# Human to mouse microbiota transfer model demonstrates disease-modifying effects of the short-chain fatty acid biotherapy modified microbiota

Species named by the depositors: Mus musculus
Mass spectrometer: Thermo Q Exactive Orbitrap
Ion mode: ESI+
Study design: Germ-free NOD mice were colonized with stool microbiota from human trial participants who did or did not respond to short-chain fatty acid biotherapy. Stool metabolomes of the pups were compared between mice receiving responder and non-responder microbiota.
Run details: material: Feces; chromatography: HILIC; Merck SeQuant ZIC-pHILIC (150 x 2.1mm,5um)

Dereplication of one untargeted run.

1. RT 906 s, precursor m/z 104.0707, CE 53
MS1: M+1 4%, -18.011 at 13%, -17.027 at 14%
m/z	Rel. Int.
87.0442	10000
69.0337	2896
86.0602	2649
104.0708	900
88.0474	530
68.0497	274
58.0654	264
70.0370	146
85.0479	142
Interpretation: Likely formula C4H9NO2 ([M+H]+, ion C4H10NO2+). (p = 0.95).
Structure candidates for C4H9NO2 [M+H]+, most likely first: gamma-Aminobutyric acid, NCCCC(=O)O 0.37; other 0.63
Fragment ions: 69.0337 C4H5O+ (loss of H2O + NH3); 86.0602 C4H8NO+ (loss of H2O); 87.0442 C4H7O2+ (loss of NH3); 104.0708 C4H10NO2+ precursor

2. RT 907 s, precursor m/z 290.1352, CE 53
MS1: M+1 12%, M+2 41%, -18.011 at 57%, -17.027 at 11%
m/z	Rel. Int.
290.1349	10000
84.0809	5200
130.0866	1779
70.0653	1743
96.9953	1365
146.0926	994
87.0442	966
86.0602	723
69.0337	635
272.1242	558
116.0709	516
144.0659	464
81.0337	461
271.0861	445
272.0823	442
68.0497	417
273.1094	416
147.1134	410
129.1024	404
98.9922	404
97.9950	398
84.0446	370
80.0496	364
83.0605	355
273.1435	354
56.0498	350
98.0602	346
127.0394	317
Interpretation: The ion is C11H20N3O6+. (p = 0.95).
Fragment ions: 56.0498 C3H6N+; 68.0497 C4H6N+; 69.0337 C4H5O+; 70.0653 C4H8N+; 80.0496 C5H6N+; 81.0337 C5H5O+; 83.0605 C4H7N2+; 84.0446 C4H6NO+; 84.0809 C5H10N+; 86.0602 C4H8NO+; 87.0442 C4H7O2+; 98.0602 C5H8NO+ (loss of C6H12N2O5); 116.0709 C5H10NO2+ (loss of C6H10N2O4); 127.0394 C6H7O3+ (loss of C5H13N3O3); 129.1024 C6H13N2O+ (loss of C5H7NO5); 130.0866 C6H12NO2+ (loss of C5H8N2O4); 144.0659 C6H10NO3+ (loss of C5H10N2O3); 146.0926 C5H12N3O2+ (loss of C6H8O4); 147.1134 C6H15N2O2+ (loss of C5H5NO4); 272.1242 C11H18N3O5+ (loss of H2O); 273.1094 C11H17N2O6+ (loss of NH3); 290.1349 C11H20N3O6+ precursor

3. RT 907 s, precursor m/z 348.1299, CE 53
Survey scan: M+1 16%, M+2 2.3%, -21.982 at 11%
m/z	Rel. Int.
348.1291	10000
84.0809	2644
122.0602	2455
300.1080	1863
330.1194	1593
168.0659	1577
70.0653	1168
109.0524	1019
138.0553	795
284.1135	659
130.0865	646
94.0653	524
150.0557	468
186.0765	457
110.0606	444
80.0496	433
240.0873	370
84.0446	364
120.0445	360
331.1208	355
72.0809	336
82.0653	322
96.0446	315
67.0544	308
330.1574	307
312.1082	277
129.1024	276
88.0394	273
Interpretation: Tentative composition C14H22NO9+. (p = 0.76).
Fragment ions: 67.0544 C5H7+; 70.0653 C4H8N+; 72.0809 C4H10N+; 80.0496 C5H6N+; 82.0653 C5H8N+; 84.0446 C4H6NO+; 84.0809 C5H10N+; 88.0394 C3H6NO2+; 94.0653 C6H8N+; 96.0446 C5H6NO+; 109.0524 C6H7NO+•; 110.0606 C6H8NO+; 120.0445 C7H6NO+; 122.0602 C7H8NO+; 130.0865 C6H12NO2+; 138.0553 C7H8NO2+; 150.0557 C8H8NO2+ (loss of C6H14O7); 168.0659 C8H10NO3+ (loss of C6H12O6); 186.0765 C8H12NO4+ (loss of C6H10O5); 240.0873 C11H14NO5+ (loss of C3H8O4); 284.1135 C13H18NO6+ (loss of CH2O2 + H2O); 300.1080 C13H18NO7+ (loss of CH4O2); 312.1082 C14H18NO7+ (loss of 2 H2O); 330.1194 C14H20NO8+ (loss of H2O); 348.1291 C14H22NO9+ precursor

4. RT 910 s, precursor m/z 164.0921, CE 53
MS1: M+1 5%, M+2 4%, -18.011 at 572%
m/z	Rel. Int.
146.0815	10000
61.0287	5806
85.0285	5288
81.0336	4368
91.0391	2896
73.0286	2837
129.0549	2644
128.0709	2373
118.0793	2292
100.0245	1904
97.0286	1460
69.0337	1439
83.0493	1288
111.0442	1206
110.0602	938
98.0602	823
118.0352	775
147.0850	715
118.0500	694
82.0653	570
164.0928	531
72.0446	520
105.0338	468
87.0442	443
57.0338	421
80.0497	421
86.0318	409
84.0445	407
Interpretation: Likely formula C6H13NO4 ([M+H]+, ion C6H14NO4+). (p = 0.72).
Structure candidates for C6H13NO4 [M+H]+, most likely first: 2-(aminomethyl)-5-(hydroxymethyl)oxolane-3,4-diol, NCC1OC(CO)C(O)C1O 0.07; 6-amino-2-(hydroxymethyl)oxane-3,4-diol, NC1CC(O)C(O)C(CO)O1 0.04; 2-(aminomethyl)oxane-3,4,5-triol, NCC1OCC(O)C(O)C1O 0.03; other 0.86
Fragment ions: 57.0338 C3H5O+ (loss of C3H9NO3); 61.0287 C2H5O2+ (loss of C4H9NO2); 69.0337 C4H5O+ (loss of C2H9NO3); 72.0446 C3H6NO+ (loss of C3H8O3); 73.0286 C3H5O2+ (loss of C3H9NO2); 80.0497 C5H6N+ (loss of CH8O4); 81.0336 C5H5O+ (loss of CH9NO3); 82.0653 C5H8N+ (loss of CH6O4); 83.0493 C5H7O+ (loss of CH7NO3); 84.0445 C4H6NO+ (loss of C2H8O3); 85.0285 C4H5O2+ (loss of C2H9NO2); 87.0442 C4H7O2+ (loss of C2H7NO2); 91.0391 C3H7O3+ (loss of C3H7NO); 97.0286 C5H5O2+ (loss of CH9NO2); 98.0602 C5H8NO+ (loss of CH6O3); 110.0602 C6H8NO+ (loss of 3 H2O); 111.0442 C6H7O2+ (loss of 2 H2O + NH3); 118.0500 C4H8NO3+ (loss of C2H6O); 128.0709 C6H10NO2+ (loss of 2 H2O); 129.0549 C6H9O3+ (loss of H2O + NH3); 146.0815 C6H12NO3+ (loss of H2O); 164.0928 C6H14NO4+ precursor

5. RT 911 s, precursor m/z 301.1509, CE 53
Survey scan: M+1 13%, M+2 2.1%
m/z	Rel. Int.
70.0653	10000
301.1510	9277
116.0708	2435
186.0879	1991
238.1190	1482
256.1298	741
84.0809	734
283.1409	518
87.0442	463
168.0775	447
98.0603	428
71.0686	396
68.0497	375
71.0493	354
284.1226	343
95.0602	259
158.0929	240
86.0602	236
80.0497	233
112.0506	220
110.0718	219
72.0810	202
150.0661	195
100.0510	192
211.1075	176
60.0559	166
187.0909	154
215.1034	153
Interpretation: The ion is C12H21N4O5+. Likely class: Carboxylic acids and derivatives. (p = 0.99).
Fragment ions: 70.0653 C4H8N+; 84.0809 C5H10N+; 87.0442 C4H7O2+; 98.0603 C5H8NO+; 116.0708 C5H10NO2+ (loss of C7H11N3O3); 168.0775 C7H10N3O2+ (loss of C5H11NO3); 186.0879 C7H12N3O3+ (loss of C5H9NO2); 238.1190 C11H16N3O3+ (loss of CH5NO2); 256.1298 C11H18N3O4+ (loss of CH3NO); 283.1409 C12H19N4O4+ (loss of H2O); 301.1510 C12H21N4O5+ precursor

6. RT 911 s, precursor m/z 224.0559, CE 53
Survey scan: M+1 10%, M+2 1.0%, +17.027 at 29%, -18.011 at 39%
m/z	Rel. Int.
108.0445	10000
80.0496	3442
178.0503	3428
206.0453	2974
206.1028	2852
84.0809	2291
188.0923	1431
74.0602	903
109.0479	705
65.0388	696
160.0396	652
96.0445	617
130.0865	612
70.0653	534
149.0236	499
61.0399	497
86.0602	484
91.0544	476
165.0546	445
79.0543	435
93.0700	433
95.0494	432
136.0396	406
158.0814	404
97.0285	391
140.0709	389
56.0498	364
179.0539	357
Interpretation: Likely formula C10H9NO5 ([M+H]+, ion C10H10NO5+). (p = 0.71).
Fragment ions: 65.0388 C5H5+ (loss of C5H5NO5); 79.0543 C6H7+ (loss of C4H3NO5); 80.0496 C5H6N+ (loss of C5H4O5); 91.0544 C7H7+ (loss of C3H3NO5); 93.0700 C7H9+ (loss of C3HNO5); 95.0494 C6H7O+ (loss of C4H3NO4); 96.0445 C5H6NO+ (loss of C5H4O4); 108.0445 C6H6NO+ (loss of C4H4O4); 136.0396 C7H6NO2+ (loss of C3H4O3); 149.0236 C8H5O3+ (loss of C2H5NO2); 160.0396 C9H6NO2+ (loss of CH2O2 + H2O); 165.0546 C9H9O3+ (loss of CHNO2); 178.0503 C9H8NO3+ (loss of CH2O2); 206.0453 C10H8NO4+ (loss of H2O)

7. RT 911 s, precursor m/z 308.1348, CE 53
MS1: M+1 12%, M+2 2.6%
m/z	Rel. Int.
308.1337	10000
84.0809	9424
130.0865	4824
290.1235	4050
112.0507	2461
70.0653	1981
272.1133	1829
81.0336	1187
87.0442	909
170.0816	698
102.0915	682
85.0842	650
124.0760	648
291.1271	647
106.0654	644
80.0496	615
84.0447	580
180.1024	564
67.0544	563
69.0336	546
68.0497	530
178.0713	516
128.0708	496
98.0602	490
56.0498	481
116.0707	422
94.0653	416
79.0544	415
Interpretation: Likely formula C12H21NO8 ([M+H]+, ion C12H22NO8+). (p = 0.78).
Fragment ions: 56.0498 C3H6N+; 67.0544 C5H7+; 68.0497 C4H6N+; 69.0336 C4H5O+; 70.0653 C4H8N+; 79.0544 C6H7+; 80.0496 C5H6N+; 81.0336 C5H5O+; 84.0447 C4H6NO+; 84.0809 C5H10N+; 87.0442 C4H7O2+; 94.0653 C6H8N+; 98.0602 C5H8NO+; 102.0915 C5H12NO+; 106.0654 C7H8N+; 116.0707 C5H10NO2+ (loss of C7H12O6); 124.0760 C7H10NO+ (loss of C5H12O7); 128.0708 C6H10NO2+ (loss of C6H12O6); 130.0865 C6H12NO2+ (loss of C6H10O6); 170.0816 C8H12NO3+ (loss of C4H10O5); 178.0713 C6H12NO5+ (loss of C6H10O3); 180.1024 C10H14NO2+ (loss of C2H8O6); 272.1133 C12H18NO6+ (loss of 2 H2O); 290.1235 C12H20NO7+ (loss of H2O); 308.1337 C12H22NO8+ precursor

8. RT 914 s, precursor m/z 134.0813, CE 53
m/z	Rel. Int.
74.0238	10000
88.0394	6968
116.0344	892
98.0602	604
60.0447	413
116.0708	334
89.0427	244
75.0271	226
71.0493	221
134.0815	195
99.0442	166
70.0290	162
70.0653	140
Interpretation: The ion is C5H12NO3+. May be an in-source fragment. (p = 1.00).
Fragment ions: 60.0447 C2H6NO+ (loss of C3H6O2); 74.0238 C2H4NO2+ (loss of C3H8O); 88.0394 C3H6NO2+ (loss of C2H6O); 98.0602 C5H8NO+ (loss of 2 H2O); 134.0815 C5H12NO3+ precursor

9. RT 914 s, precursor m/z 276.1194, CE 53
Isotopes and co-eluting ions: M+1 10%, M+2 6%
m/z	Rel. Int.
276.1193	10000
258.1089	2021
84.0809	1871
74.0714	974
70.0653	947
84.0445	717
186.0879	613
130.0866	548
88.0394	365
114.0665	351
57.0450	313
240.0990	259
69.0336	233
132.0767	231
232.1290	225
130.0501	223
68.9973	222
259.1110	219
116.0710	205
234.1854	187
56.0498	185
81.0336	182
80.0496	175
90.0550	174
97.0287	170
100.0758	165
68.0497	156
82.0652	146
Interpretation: The ion is C10H18N3O6+. (p = 0.94).
Fragment ions: 56.0498 C3H6N+; 57.0450 C2H5N2+; 68.0497 C4H6N+; 68.9973 C3HO2+; 69.0336 C4H5O+; 70.0653 C4H8N+; 80.0496 C5H6N+ (loss of C5H12N2O6); 81.0336 C5H5O+ (loss of C5H13N3O5); 82.0652 C5H8N+ (loss of C5H10N2O6); 84.0445 C4H6NO+ (loss of C6H12N2O5); 84.0809 C5H10N+ (loss of C5H8N2O6); 88.0394 C3H6NO2+ (loss of C7H12N2O4); 90.0550 C3H8NO2+ (loss of C7H10N2O4); 97.0287 C5H5O2+ (loss of C5H13N3O4); 100.0758 C5H10NO+ (loss of C5H8N2O5); 114.0665 C4H8N3O+ (loss of C6H10O5); 116.0710 C5H10NO2+ (loss of C5H8N2O4); 130.0501 C5H8NO3+ (loss of C5H10N2O3); 130.0866 C6H12NO2+ (loss of C4H6N2O4); 132.0767 C4H10N3O2+ (loss of C6H8O4); 186.0879 C7H12N3O3+ (loss of C3H6O3); 232.1290 C9H18N3O4+ (loss of CO2); 240.0990 C10H14N3O4+ (loss of 2 H2O); 258.1089 C10H16N3O5+ (loss of H2O); 276.1193 C10H18N3O6+ precursor

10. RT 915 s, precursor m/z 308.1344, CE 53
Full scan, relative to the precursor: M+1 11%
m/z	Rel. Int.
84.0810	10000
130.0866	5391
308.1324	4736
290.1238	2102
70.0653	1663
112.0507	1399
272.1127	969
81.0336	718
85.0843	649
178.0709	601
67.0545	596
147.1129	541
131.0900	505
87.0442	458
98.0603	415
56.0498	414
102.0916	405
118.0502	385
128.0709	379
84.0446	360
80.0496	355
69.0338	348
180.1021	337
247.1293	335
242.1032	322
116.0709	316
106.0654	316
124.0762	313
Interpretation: Likely formula C12H21NO8 ([M+H]+, ion C12H22NO8+). (p = 0.78).
Fragment ions: 56.0498 C3H6N+; 67.0545 C5H7+; 70.0653 C4H8N+; 81.0336 C5H5O+; 84.0810 C5H10N+; 87.0442 C4H7O2+; 98.0603 C5H8NO+; 102.0916 C5H12NO+; 130.0866 C6H12NO2+ (loss of C6H10O6); 178.0709 C6H12NO5+ (loss of C6H10O3); 272.1127 C12H18NO6+ (loss of 2 H2O); 290.1238 C12H20NO7+ (loss of H2O); 308.1324 C12H22NO8+ precursor

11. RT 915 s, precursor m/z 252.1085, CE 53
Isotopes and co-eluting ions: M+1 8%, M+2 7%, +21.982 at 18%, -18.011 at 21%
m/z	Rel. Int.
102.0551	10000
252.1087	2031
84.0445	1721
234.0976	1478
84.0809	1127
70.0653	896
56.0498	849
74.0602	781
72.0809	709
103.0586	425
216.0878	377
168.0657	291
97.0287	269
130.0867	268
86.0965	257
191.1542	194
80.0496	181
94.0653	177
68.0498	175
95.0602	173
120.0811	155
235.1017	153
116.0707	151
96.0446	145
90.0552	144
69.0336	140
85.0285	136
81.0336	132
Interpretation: Likely formula C9H17NO7 ([M+H]+, ion C9H18NO7+). Likely class: Carboxylic acids and derivatives. (p = 0.98).
Fragment ions: 56.0498 C3H6N+ (loss of C6H12O7); 70.0653 C4H8N+ (loss of C5H10O7); 72.0809 C4H10N+ (loss of C5H8O7); 74.0602 C3H8NO+ (loss of C6H10O6); 84.0445 C4H6NO+ (loss of C5H12O6); 84.0809 C5H10N+ (loss of C4H8O7); 102.0551 C4H8NO2+ (loss of C5H10O5); 234.0976 C9H16NO6+ (loss of H2O); 252.1087 C9H18NO7+ precursor

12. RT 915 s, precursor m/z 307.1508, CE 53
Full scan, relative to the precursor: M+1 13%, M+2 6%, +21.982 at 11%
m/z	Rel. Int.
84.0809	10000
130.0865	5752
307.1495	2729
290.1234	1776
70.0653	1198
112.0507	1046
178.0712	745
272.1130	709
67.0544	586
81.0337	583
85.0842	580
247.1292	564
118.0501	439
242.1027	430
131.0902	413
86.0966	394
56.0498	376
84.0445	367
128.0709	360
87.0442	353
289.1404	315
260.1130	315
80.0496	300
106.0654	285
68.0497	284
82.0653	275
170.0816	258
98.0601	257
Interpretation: Likely formula C12H22N2O7 ([M+H]+, ion C12H23N2O7+). Likely class: Carboxylic acids and derivatives. (p = 0.82).
Fragment ions: 67.0544 C5H7+; 70.0653 C4H8N+; 81.0337 C5H5O+; 84.0809 C5H10N+; 118.0501 C4H8NO3+ (loss of C8H15NO4); 130.0865 C6H12NO2+ (loss of C6H11NO5); 178.0712 C6H12NO5+ (loss of C6H11NO2); 242.1027 C11H16NO5+ (loss of CH7NO2); 247.1292 C10H19N2O5+ (loss of C2H4O2); 272.1130 C12H18NO6+ (loss of H2O + NH3); 290.1234 C12H20NO7+ (loss of NH3); 307.1495 C12H23N2O7+ precursor

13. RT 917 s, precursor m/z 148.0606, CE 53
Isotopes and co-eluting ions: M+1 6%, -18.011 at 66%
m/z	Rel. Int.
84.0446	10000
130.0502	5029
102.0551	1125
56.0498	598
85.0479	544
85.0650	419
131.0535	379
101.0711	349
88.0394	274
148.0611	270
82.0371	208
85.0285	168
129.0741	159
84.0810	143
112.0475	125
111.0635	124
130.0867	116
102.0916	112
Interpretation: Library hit: glutamic acid; C5H9NO4; [M+H]+; NC(CCC(=O)O)C(=O)O. Belongs to Organic acids and derivatives > Carboxylic acids and derivatives.
Fragment ions: 56.0498 C3H6N+ (loss of C2H4O4); 84.0446 C4H6NO+ (loss of CH2O2 + H2O); 85.0285 C4H5O2+ (loss of CH5NO2); 102.0551 C4H8NO2+ (loss of CH2O2); 130.0502 C5H8NO3+ (loss of H2O); 148.0611 C5H10NO4+ precursor

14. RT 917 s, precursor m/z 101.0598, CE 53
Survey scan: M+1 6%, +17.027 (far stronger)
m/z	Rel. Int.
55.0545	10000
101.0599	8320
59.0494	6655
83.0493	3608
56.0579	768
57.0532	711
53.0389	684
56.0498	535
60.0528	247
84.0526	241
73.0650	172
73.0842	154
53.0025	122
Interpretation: The ion is C5H9O2+. Likely class: Lactones. (p = 1.00).
Fragment ions: 53.0389 C4H5+ (loss of CH4O2); 55.0545 C4H7+ (loss of CH2O2); 59.0494 C3H7O+ (loss of C2H2O); 83.0493 C5H7O+ (loss of H2O); 101.0599 C5H9O2+ precursor

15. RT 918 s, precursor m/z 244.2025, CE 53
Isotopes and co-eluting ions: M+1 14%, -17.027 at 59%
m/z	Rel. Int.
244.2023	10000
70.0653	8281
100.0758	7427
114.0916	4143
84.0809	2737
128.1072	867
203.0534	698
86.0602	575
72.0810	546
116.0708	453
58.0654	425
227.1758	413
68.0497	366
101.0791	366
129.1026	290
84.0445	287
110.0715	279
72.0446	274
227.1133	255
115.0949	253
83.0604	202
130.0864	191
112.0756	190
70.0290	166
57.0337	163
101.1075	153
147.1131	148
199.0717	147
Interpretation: The ion is C12H26N3O2+. (p = 0.95).
Fragment ions: 58.0654 C3H8N+ (loss of C9H18N2O2); 68.0497 C4H6N+ (loss of C8H20N2O2); 70.0653 C4H8N+ (loss of C8H18N2O2); 72.0810 C4H10N+ (loss of C8H16N2O2); 84.0809 C5H10N+ (loss of C7H16N2O2); 86.0602 C4H8NO+ (loss of C8H18N2O); 100.0758 C5H10NO+ (loss of C7H16N2O); 114.0916 C6H12NO+ (loss of C6H14N2O); 116.0708 C5H10NO2+ (loss of C7H16N2); 128.1072 C7H14NO+ (loss of C5H12N2O); 227.1758 C12H23N2O2+ (loss of NH3); 244.2023 C12H26N3O2+ precursor

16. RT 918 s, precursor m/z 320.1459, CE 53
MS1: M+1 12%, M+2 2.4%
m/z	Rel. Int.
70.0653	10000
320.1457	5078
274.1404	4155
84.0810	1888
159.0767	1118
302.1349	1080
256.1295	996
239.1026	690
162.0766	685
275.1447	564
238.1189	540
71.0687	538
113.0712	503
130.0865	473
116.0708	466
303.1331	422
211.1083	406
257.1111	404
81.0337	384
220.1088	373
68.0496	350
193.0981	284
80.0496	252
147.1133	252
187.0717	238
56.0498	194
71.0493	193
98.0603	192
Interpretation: Likely formula C12H21N3O7 ([M+H]+, ion C12H22N3O7+). Likely class: Carboxylic acids and derivatives. (p = 0.95).
Fragment ions: 70.0653 C4H8N+; 84.0810 C5H10N+; 113.0712 C5H9N2O+; 116.0708 C5H10NO2+; 130.0865 C6H12NO2+ (loss of C6H10N2O5); 159.0767 C6H11N2O3+ (loss of C6H11NO4); 162.0766 C6H12NO4+ (loss of C6H10N2O3); 211.1083 C10H15N2O3+ (loss of C2H7NO4); 238.1189 C11H16N3O3+ (loss of CH6O4); 239.1026 C11H15N2O4+ (loss of CH7NO3); 256.1295 C11H18N3O4+ (loss of CH2O2 + H2O); 274.1404 C11H20N3O5+ (loss of CH2O2); 302.1349 C12H20N3O6+ (loss of H2O); 320.1457 C12H22N3O7+ precursor

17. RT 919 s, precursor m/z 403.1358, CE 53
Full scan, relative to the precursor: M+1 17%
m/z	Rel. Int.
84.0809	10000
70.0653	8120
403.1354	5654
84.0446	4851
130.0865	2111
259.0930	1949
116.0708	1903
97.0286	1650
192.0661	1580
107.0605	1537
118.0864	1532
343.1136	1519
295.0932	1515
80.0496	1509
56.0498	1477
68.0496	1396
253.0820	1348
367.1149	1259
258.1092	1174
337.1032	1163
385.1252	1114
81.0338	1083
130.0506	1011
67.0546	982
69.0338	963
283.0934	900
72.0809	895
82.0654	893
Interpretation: Best formula C16H22N2O10 as [M+H]+; not identified further.
Fragment ions: 56.0498 C3H6N+; 67.0546 C5H7+; 68.0496 C4H6N+; 69.0338 C4H5O+; 70.0653 C4H8N+; 72.0809 C4H10N+; 80.0496 C5H6N+; 81.0338 C5H5O+; 82.0654 C5H8N+; 84.0446 C4H6NO+; 84.0809 C5H10N+; 97.0286 C5H5O2+; 107.0605 C6H7N2+; 116.0708 C5H10NO2+; 118.0864 C5H12NO2+; 130.0506 C5H8NO3+; 130.0865 C6H12NO2+; 192.0661 C10H10NO3+; 253.0820 C11H13N2O5+ (loss of C5H10O5); 259.0930 C10H15N2O6+ (loss of C6H8O4); 283.0934 C12H15N2O6+ (loss of C4H8O4); 295.0932 C13H15N2O6+ (loss of C3H8O4); 337.1032 C15H17N2O7+ (loss of CH6O3); 343.1136 C14H19N2O8+ (loss of C2H4O2); 367.1149 C16H19N2O8+ (loss of 2 H2O); 385.1252 C16H21N2O9+ (loss of H2O); 403.1354 C16H23N2O10+ precursor

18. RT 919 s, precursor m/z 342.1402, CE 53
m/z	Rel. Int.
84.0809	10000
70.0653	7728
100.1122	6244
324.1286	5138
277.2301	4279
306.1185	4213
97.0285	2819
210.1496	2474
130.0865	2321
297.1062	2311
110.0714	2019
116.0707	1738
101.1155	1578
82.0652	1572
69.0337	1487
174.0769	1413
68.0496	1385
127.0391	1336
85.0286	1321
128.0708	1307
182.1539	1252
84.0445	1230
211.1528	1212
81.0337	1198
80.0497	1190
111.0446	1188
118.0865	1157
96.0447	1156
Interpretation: Likely formula C12H23NO10 ([M+H]+, ion C12H24NO10+). (p = 0.93).
Fragment ions: 68.0496 C4H6N+; 69.0337 C4H5O+; 70.0653 C4H8N+; 80.0497 C5H6N+; 81.0337 C5H5O+; 82.0652 C5H8N+; 84.0445 C4H6NO+; 84.0809 C5H10N+; 85.0286 C4H5O2+; 96.0447 C5H6NO+; 97.0285 C5H5O2+; 100.1122 C6H14N+; 111.0446 C6H7O2+; 116.0707 C5H10NO2+; 118.0865 C5H12NO2+; 127.0391 C6H7O3+; 128.0708 C6H10NO2+; 130.0865 C6H12NO2+; 174.0769 C7H12NO4+ (loss of C5H12O6); 306.1185 C12H20NO8+ (loss of 2 H2O); 324.1286 C12H22NO9+ (loss of H2O)

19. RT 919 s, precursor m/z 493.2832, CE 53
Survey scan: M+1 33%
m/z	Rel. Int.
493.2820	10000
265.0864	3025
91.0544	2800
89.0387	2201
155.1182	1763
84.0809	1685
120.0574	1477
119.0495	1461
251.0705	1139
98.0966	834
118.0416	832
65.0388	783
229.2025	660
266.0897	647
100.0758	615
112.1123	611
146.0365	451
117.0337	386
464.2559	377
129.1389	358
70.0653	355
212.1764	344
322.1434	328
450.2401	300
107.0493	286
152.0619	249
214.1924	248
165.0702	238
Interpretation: Likely formula C28H36N4O4 ([M+H]+, ion C28H37N4O4+). (p = 0.95).
Structure candidates for C28H36N4O4 [M+H]+, most likely first: O=C1C2c3cc(ccc3OC2c2ccc(O)cc2)C2CC(O)=NCCCN1CCCCNCCCN2 0.10; O=C1CC2NCCCNCCCCN(CCCN1)C(=O)C=Cc1ccc(O)c(c1)Oc1ccc2cc1 0.04; other 0.86
Fragment ions: 65.0388 C5H5+; 70.0653 C4H8N+; 84.0809 C5H10N+; 89.0387 C7H5+; 91.0544 C7H7+; 98.0966 C6H12N+; 100.0758 C5H10NO+; 107.0493 C7H7O+; 112.1123 C7H14N+; 117.0337 C8H5O+; 118.0416 C8H6O+•; 119.0495 C8H7O+; 120.0574 C8H8O+•; 129.1389 C7H17N2+; 146.0365 C9H6O2+•; 155.1182 C8H15N2O+; 165.0702 C13H9+; 212.1764 C11H22N3O+; 214.1924 C11H24N3O+; 229.2025 C11H25N4O+; 251.0705 C16H11O3+; 265.0864 C17H13O3+; 322.1434 C20H20NO3+ (loss of C8H17N3O); 450.2401 C26H32N3O4+ (loss of C2H5N); 464.2559 C27H34N3O4+ (loss of CH3N); 493.2820 C28H37N4O4+ precursor

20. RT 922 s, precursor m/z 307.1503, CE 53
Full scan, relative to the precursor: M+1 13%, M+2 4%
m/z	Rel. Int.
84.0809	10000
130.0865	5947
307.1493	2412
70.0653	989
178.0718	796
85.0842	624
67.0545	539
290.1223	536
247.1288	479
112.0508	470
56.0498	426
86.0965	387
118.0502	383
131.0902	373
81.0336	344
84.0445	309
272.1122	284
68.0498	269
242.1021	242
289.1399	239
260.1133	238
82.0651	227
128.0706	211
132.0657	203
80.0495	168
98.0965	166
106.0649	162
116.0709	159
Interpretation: Likely formula C12H22N2O7 ([M+H]+, ion C12H23N2O7+). Likely class: Carboxylic acids and derivatives. (p = 0.82).
Fragment ions: 56.0498 C3H6N+; 67.0545 C5H7+; 70.0653 C4H8N+; 84.0809 C5H10N+; 130.0865 C6H12NO2+ (loss of C6H11NO5); 178.0718 C6H12NO5+ (loss of C6H11NO2); 247.1288 C10H19N2O5+ (loss of C2H4O2); 307.1493 C12H23N2O7+ precursor

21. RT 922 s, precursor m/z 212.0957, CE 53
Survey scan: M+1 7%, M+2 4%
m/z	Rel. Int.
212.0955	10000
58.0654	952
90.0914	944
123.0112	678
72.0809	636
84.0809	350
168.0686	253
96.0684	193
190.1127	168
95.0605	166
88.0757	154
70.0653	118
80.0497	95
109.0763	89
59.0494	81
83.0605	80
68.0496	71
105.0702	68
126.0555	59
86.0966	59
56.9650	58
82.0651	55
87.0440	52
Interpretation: The ion is C7H18NO4S+. (p = 1.00).
Structure candidates for C7H17NO4S [M+H]+, most likely first: C[N+](C)(CCO)CCCS(=O)(=O)[O-] 0.30; other 0.70
Fragment ions: 58.0654 C3H8N+ (loss of C4H10O4S); 59.0494 C3H7O+ (loss of C4H11NO3S); 68.0496 C4H6N+ (loss of C3H12O4S); 70.0653 C4H8N+ (loss of C3H10O4S); 72.0809 C4H10N+ (loss of C3H8O4S); 80.0497 C5H6N+ (loss of C2H12O4S); 82.0651 C5H8N+ (loss of C2H10O4S); 84.0809 C5H10N+ (loss of C2H8O4S); 86.0966 C5H12N+ (loss of C2H6O4S); 87.0440 C4H7O2+ (loss of C3H11NO2S); 88.0757 C4H10NO+ (loss of C3H8O3S); 90.0914 C4H12NO+ (loss of C3H6O3S); 123.0112 C3H7O3S+ (loss of C4H11NO); 126.0555 C6H8NO2+ (loss of CH10O2S); 168.0686 C5H14NO3S+ (loss of C2H4O); 212.0955 C7H18NO4S+ precursor

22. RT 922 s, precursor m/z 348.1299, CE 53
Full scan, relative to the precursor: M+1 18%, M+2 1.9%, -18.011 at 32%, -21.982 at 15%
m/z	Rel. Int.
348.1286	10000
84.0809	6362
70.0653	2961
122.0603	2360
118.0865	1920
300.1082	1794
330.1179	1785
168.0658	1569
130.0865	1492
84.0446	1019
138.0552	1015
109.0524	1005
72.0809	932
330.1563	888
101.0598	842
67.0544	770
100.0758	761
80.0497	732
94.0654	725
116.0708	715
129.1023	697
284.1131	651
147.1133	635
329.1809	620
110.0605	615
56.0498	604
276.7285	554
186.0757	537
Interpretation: Tentative composition C14H22NO9+. (p = 0.76).
Fragment ions: 56.0498 C3H6N+; 67.0544 C5H7+; 70.0653 C4H8N+; 72.0809 C4H10N+; 80.0497 C5H6N+; 84.0446 C4H6NO+; 84.0809 C5H10N+; 94.0654 C6H8N+; 100.0758 C5H10NO+; 101.0598 C5H9O2+; 109.0524 C6H7NO+•; 110.0605 C6H8NO+; 116.0708 C5H10NO2+; 118.0865 C5H12NO2+; 122.0603 C7H8NO+; 130.0865 C6H12NO2+; 138.0552 C7H8NO2+; 168.0658 C8H10NO3+ (loss of C6H12O6); 186.0757 C8H12NO4+ (loss of C6H10O5); 284.1131 C13H18NO6+ (loss of CH2O2 + H2O); 300.1082 C13H18NO7+ (loss of CH4O2); 330.1179 C14H20NO8+ (loss of H2O); 348.1286 C14H22NO9+ precursor
